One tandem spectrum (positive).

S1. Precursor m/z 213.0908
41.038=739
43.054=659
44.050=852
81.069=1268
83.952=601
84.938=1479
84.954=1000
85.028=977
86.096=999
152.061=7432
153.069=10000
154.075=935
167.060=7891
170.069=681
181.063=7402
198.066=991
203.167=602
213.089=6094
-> The ion is C14H13O2+.
Peak assignments: 41.038 C3H5+ (loss of C11H8O2); 43.054 C3H7+ (loss of C11H6O2); 81.069 C6H9+ (loss of C8H4O2); 85.028 C4H5O2+ (loss of C10H8); 152.061 C12H8+•; 153.069 C12H9+ (loss of C2H4O2); 213.089 C14H13O2+ (precursor)

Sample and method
Organism: Homo sapiens
Acquired on: 6545 Q-TOF LC/MS
Dataset: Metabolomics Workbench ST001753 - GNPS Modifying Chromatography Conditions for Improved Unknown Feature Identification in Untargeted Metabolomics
